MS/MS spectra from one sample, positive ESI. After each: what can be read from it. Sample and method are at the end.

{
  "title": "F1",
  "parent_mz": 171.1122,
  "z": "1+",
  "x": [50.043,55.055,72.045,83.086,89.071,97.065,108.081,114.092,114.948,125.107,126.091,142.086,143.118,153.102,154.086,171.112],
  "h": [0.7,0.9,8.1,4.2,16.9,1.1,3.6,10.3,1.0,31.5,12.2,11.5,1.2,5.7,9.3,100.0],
  "label": ["","","C3H6NO+ (C5H9NO lost)","C6H11+ (C2H4N2O2 lost)","C3H9N2O+ (C5H6O lost)","","C7H10N+ (CH5NO2 lost)","C6H12NO+ (C2H3NO lost)","","C7H13N2+ (CH2O2 lost)","C7H12NO+ (CH3NO lost)","C7H12NO2+ (CH3N lost)","","C8H13N2O+ (H2O lost)","C8H12NO2+ (NH3 lost)","precursor"]
}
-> Ion formula C8H15N2O2+; adduct and structure open. (p = 0.99). Retention time: 1459 s. CE 35.
Ranked candidates for C8H14N2O2 [M+H]+: 1,5-diazecane-2,6-dione, O=C1CCCCNC(=O)CCN1: 10% | something else: 90%

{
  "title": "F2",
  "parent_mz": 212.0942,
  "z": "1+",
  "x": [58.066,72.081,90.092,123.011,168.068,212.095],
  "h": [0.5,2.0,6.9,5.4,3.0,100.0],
  "label": ["C3H8N+","C4H10N+","C4H12NO+","C3H7O3S+ (C4H11NO lost)","C5H14NO3S+ (C2H4O lost)","precursor"]
}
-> Ion formula C7H18NO4S+; adduct and structure open. (p = 1.00). Retention time: 1452 s. CE 35.

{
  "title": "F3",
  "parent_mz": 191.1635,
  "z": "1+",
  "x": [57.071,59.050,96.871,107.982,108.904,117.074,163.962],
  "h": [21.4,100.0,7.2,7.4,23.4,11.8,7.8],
  "label": ["C4H9+","C3H7O+","","","","",""]
}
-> C10H23O3+; most likely C10H22O3 as [M+H]+. No structure assigned. (p = 0.98). Retention time: 1430 s. CE 35.
Ranked candidates for C10H22O3 [M+H]+: 1-(1-butoxypropan-2-yloxy)propan-2-ol, CCCCOCC(C)OCC(C)O: 19% | 2-(2-butoxypropoxy)propan-1-ol, CCCCOC(C)COC(C)CO: 3% | something else: 78%

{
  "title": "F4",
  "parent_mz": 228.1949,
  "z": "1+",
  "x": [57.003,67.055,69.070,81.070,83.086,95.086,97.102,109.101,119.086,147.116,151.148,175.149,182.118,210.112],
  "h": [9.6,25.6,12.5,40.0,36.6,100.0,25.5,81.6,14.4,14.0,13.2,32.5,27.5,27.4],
  "label": ["","C5H7+","C5H9+","C6H9+","C6H11+","C7H11+","C7H13+","C8H13+","C9H11+","C11H15+ (C2H11NO2 lost)","C11H19+ (C2H7NO2 lost)","C13H19+ (2 H2O + NH3 lost)","",""]
}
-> Ion formula C13H26NO2+; adduct and structure open. (p = 1.00). Retention time: 1441 s. CE 35.

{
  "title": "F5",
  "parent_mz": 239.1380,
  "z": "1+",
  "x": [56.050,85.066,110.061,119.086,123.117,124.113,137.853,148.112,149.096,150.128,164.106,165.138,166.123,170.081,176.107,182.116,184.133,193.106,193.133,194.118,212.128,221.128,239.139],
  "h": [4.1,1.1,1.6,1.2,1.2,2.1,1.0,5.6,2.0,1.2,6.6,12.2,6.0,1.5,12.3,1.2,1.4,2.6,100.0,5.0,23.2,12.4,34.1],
  "label": ["C3H6N+","","","","","","","C10H14N+ (C2H5NO3 lost)","","","C10H14NO+ (C2H5NO2 lost)","C10H17N2+ (C2H2O3 lost)","C10H16NO+ (C2H3NO2 lost)","","C11H14NO+ (CH5NO2 lost)","","","","C11H17N2O+ (CH2O2 lost)","C11H16NO2+ (CH3NO lost)","C11H18NO3+ (HCN lost)","C12H17N2O2+ (H2O lost)","precursor"]
}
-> Ion formula C12H19N2O3+; adduct and structure open. Class: Carboxylic acids and derivatives. (p = 0.98). Retention time: 1449 s. CE 35.
Ranked candidates for C12H18N2O3 [M+H]+: O=C(O)C1C2CNCC(C2)C2CCCC(=O)N21: 4% | 2-amino-6-(2-formyl-5-methylpyrrol-1-yl)hexanoic acid, Cc1ccc(C=O)n1CCCCC(N)C(=O)O (in silico): 4% | O=C(O)C1CC2(CN1)CC1(CCCC1)NC2=O: 3% | something else: 89%

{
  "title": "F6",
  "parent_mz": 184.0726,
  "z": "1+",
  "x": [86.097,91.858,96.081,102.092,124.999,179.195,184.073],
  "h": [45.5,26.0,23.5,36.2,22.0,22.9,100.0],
  "label": ["C5H12N+ (H3PO4 lost)","","","C5H12NO+ (H3O3P lost)","C2H6O4P+ (C3H9N lost)","","precursor"]
}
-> Ion formula C5H15NO4P+; adduct and structure open. Class: Organic phosphoric acids and derivatives. (p = 0.96). Retention time: 1412 s. CE 35.

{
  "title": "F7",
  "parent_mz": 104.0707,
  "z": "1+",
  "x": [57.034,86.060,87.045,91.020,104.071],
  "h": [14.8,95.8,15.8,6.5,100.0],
  "label": ["C3H5O+ (CH5NO lost)","C4H8NO+ (H2O lost)","C4H7O2+ (NH3 lost)","","precursor"]
}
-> Ion formula C4H10NO2+; adduct and structure open. (p = 0.95). Retention time: 1401 s. CE 35.
Ranked candidates for C4H9NO2 [M+H]+: HBA, CC(O)CC(N)=O: 6% | amino(oxetan-3-yl)methanol, NC(O)C1COC1: 4% | 3-amino-2-hydroxybutanal, CC(N)C(O)C=O: 4% | something else: 86%

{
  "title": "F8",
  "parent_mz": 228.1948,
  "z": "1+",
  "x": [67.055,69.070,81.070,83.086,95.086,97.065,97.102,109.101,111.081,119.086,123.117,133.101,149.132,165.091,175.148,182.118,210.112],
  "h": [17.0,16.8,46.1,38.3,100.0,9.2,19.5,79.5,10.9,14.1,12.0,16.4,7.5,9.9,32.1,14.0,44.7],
  "label": ["C5H7+","C5H9+","C6H9+","C6H11+","C7H11+","C6H9O+","C7H13+","C8H13+","C7H11O+","C9H11+","C9H15+","C10H13+ (C3H13NO2 lost)","C11H17+ (C2H9NO2 lost)","","C13H19+ (2 H2O + NH3 lost)","",""]
}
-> Ion formula C13H26NO2+; adduct and structure open. (p = 1.00). Retention time: 1419 s. CE 35.

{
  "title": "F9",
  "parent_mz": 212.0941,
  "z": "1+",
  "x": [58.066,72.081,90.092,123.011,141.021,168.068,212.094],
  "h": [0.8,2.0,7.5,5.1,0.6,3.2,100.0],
  "label": ["C3H8N+","C4H10N+","C4H12NO+","C3H7O3S+ (C4H11NO lost)","C3H9O4S+ (C4H9N lost)","C5H14NO3S+ (C2H4O lost)","precursor"]
}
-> Ion formula C7H18NO4S+; adduct and structure open. Class: Organic sulfonic acids and derivatives. (p = 1.00). Retention time: 1430 s. CE 35.

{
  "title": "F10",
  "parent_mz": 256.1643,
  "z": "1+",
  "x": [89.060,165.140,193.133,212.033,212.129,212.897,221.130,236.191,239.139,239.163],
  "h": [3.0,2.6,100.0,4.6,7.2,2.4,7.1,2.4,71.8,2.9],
  "label": ["","","C11H17N2O+ (CH5NO2 lost)","","C11H18NO3+ (CH4N2 lost)","","","","C12H19N2O3+ (NH3 lost)",""]
}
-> C12H22N3O3+; most likely C12H18N2O3 as [M+NH4]+. No structure assigned. (p = 0.94). Retention time: 1408 s. CE 35.

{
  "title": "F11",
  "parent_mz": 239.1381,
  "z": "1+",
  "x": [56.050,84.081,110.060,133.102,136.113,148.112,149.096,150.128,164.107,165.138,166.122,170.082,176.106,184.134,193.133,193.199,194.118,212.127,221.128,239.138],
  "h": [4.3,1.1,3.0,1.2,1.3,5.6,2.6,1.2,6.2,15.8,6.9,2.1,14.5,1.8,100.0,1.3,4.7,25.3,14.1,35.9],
  "label": ["C3H6N+","","","","","C10H14N+ (C2H5NO3 lost)","","","C10H14NO+ (C2H5NO2 lost)","C10H17N2+ (C2H2O3 lost)","C10H16NO+ (C2H3NO2 lost)","","C11H14NO+ (CH5NO2 lost)","","C11H17N2O+ (CH2O2 lost)","","C11H16NO2+ (CH3NO lost)","C11H18NO3+ (HCN lost)","C12H17N2O2+ (H2O lost)","precursor"]
}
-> Ion formula C12H19N2O3+; adduct and structure open. Class: Carboxylic acids and derivatives. (p = 0.98). Retention time: 1397 s. CE 35.
Ranked candidates for C12H18N2O3 [M+H]+: O=C(O)C1C2CNCC(C2)C2CCCC(=O)N21: 4% | 2-amino-6-(2-formyl-5-methylpyrrol-1-yl)hexanoic acid, Cc1ccc(C=O)n1CCCCC(N)C(=O)O (in silico): 4% | O=C(O)C1CC2(CN1)CC1(CCCC1)NC2=O: 3% | something else: 89%

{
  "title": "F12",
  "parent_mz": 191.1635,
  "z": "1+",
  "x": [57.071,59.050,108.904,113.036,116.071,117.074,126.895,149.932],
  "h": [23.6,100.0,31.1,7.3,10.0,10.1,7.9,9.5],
  "label": ["C4H9+","C3H7O+","","","","","",""]
}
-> C10H23O3+; most likely C10H22O3 as [M+H]+. No structure assigned. Class: Organooxygen compounds. (p = 0.98). Retention time: 1405 s. CE 35.
Ranked candidates for C10H22O3 [M+H]+: 1-(1-butoxypropan-2-yloxy)propan-2-ol, CCCCOCC(C)OCC(C)O: 19% | 2-(2-butoxypropoxy)propan-1-ol, CCCCOC(C)COC(C)CO: 3% | something else: 78%

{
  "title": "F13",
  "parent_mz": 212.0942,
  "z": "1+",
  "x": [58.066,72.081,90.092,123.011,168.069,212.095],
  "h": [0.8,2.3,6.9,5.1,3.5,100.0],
  "label": ["C3H8N+","C4H10N+","C4H12NO+","C3H7O3S+ (C4H11NO lost)","C5H14NO3S+ (C2H4O lost)","precursor"]
}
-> Ion formula C7H18NO4S+; adduct and structure open. Class: Organic sulfonic acids and derivatives. (p = 1.00). Retention time: 1390 s. CE 35.

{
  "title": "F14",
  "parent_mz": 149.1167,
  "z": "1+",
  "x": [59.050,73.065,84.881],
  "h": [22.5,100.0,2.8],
  "label": ["C3H7O+ (C4H10O2 lost)","C4H9O+ (C3H8O2 lost)",""]
}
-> Ion formula C7H17O3+; adduct and structure open. Class: Organooxygen compounds. (p = 0.98). Retention time: 1455 s. CE 35.

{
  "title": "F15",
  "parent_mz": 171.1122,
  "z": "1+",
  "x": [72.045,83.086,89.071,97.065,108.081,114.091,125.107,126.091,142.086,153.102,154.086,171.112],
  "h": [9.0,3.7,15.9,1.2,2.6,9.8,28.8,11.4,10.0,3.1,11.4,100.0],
  "label": ["C3H6NO+ (C5H9NO lost)","C6H11+ (C2H4N2O2 lost)","C3H9N2O+ (C5H6O lost)","C6H9O+ (C2H6N2O lost)","C7H10N+ (CH5NO2 lost)","C6H12NO+ (C2H3NO lost)","C7H13N2+ (CH2O2 lost)","C7H12NO+ (CH3NO lost)","C7H12NO2+ (CH3N lost)","C8H13N2O+ (H2O lost)","C8H12NO2+ (NH3 lost)","precursor"]
}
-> Ion formula C8H15N2O2+; adduct and structure open. (p = 0.99). Retention time: 1412 s. CE 35.
Ranked candidates for C8H14N2O2 [M+H]+: 1,5-diazecane-2,6-dione, O=C1CCCCNC(=O)CCN1: 10% | something else: 90%

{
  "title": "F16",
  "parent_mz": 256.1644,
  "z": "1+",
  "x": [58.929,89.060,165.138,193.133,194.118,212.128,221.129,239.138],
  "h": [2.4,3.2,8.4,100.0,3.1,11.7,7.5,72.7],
  "label": ["","","C10H17N2+ (C2H5NO3 lost)","C11H17N2O+ (CH5NO2 lost)","","C11H18NO3+ (CH4N2 lost)","C12H17N2O2+ (H2O + NH3 lost)","C12H19N2O3+ (NH3 lost)"]
}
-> C12H22N3O3+; most likely C12H18N2O3 as [M+NH4]+. No structure assigned. (p = 0.94). Retention time: 1434 s. CE 35.

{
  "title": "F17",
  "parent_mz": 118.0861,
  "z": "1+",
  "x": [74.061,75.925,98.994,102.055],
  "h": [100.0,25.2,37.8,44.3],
  "label": ["C3H8NO+ (C2H4O lost)","","","C4H8NO2+ (CH4 lost)"]
}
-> Ion formula C5H12NO2+; adduct and structure open. (p = 1.00). Retention time: 1452 s. CE 35.

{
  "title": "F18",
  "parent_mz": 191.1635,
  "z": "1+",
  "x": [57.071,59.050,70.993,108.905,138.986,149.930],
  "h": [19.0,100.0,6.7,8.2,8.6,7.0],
  "label": ["C4H9+","C3H7O+","","","",""]
}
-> C10H23O3+; most likely C10H22O3 as [M+H]+. No structure assigned. Class: Organooxygen compounds. (p = 0.97). Retention time: 1456 s. CE 35.
Ranked candidates for C10H22O3 [M+H]+: 1-(1-butoxypropan-2-yloxy)propan-2-ol, CCCCOCC(C)OCC(C)O: 19% | 2-(2-butoxypropoxy)propan-1-ol, CCCCOC(C)COC(C)CO: 3% | something else: 78%

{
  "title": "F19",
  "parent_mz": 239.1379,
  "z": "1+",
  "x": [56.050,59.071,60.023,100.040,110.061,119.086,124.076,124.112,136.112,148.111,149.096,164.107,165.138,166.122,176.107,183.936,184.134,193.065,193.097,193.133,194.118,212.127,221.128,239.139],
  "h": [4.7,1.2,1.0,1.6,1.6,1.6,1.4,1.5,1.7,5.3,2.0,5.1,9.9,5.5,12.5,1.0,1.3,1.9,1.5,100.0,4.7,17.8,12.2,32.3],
  "label": ["C3H6N+","","","","","","","","","C10H14N+ (C2H5NO3 lost)","","C10H14NO+ (C2H5NO2 lost)","C10H17N2+ (C2H2O3 lost)","C10H16NO+ (C2H3NO2 lost)","C11H14NO+ (CH5NO2 lost)","","","","","C11H17N2O+ (CH2O2 lost)","C11H16NO2+ (CH3NO lost)","C11H18NO3+ (HCN lost)","C12H17N2O2+ (H2O lost)","precursor"]
}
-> Ion formula C12H19N2O3+; adduct and structure open. Class: Carboxylic acids and derivatives. (p = 0.98). Retention time: 1423 s. CE 35.
Ranked candidates for C12H18N2O3 [M+H]+: O=C(O)C1C2CNCC(C2)C2CCCC(=O)N21: 4% | 2-amino-6-(2-formyl-5-methylpyrrol-1-yl)hexanoic acid, Cc1ccc(C=O)n1CCCCC(N)C(=O)O (in silico): 4% | O=C(O)C1CC2(CN1)CC1(CCCC1)NC2=O: 3% | something else: 89%

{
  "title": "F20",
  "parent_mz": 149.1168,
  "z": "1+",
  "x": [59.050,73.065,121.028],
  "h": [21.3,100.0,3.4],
  "label": ["C3H7O+ (C4H10O2 lost)","C4H9O+ (C3H8O2 lost)",""]
}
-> C7H17O3+; most likely C7H16O3 as [M+H]+. No structure assigned. Class: Organooxygen compounds. (p = 0.98). Retention time: 1408 s. CE 35.
Ranked candidates for C7H16O3 [M+H]+: 1-(1-methoxypropan-2-yloxy)propan-2-ol, COCC(C)OCC(C)O: 21% | 2-(2-methoxypropoxy)propan-1-ol, COC(C)COC(C)CO: 3% | something else: 76%

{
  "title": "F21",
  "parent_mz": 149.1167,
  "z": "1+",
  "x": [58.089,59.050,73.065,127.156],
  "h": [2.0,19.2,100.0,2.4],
  "label": ["","C3H7O+ (C4H10O2 lost)","C4H9O+ (C3H8O2 lost)",""]
}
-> Ion formula C7H17O3+; adduct and structure open. Class: Organooxygen compounds. (p = 0.98). Retention time: 1434 s. CE 35.

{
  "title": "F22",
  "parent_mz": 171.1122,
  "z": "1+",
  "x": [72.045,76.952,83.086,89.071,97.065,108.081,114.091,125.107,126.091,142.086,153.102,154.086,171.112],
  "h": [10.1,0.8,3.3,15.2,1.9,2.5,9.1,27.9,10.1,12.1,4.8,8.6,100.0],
  "label": ["C3H6NO+ (C5H9NO lost)","","C6H11+ (C2H4N2O2 lost)","C3H9N2O+ (C5H6O lost)","C6H9O+ (C2H6N2O lost)","C7H10N+ (CH5NO2 lost)","C6H12NO+ (C2H3NO lost)","C7H13N2+ (CH2O2 lost)","C7H12NO+ (CH3NO lost)","C7H12NO2+ (CH3N lost)","C8H13N2O+ (H2O lost)","C8H12NO2+ (NH3 lost)","precursor"]
}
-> Ion formula C8H15N2O2+; adduct and structure open. (p = 0.99). Retention time: 1437 s. CE 35.
Ranked candidates for C8H14N2O2 [M+H]+: 1,5-diazecane-2,6-dione, O=C1CCCCNC(=O)CCN1: 10% | something else: 90%

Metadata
Source: Mus musculus
MS platform: Thermo Q Exactive Orbitrap
Preparation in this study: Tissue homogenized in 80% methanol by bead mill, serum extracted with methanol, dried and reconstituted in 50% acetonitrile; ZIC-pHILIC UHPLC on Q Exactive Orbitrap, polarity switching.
Time: embryonic day 15
Genotype: wild type dam
Health: normal pregnancy (euglycemic)
Treatment: 13C-glucose infusion of dam for 3 hours
Material: fetal brain
Dataset: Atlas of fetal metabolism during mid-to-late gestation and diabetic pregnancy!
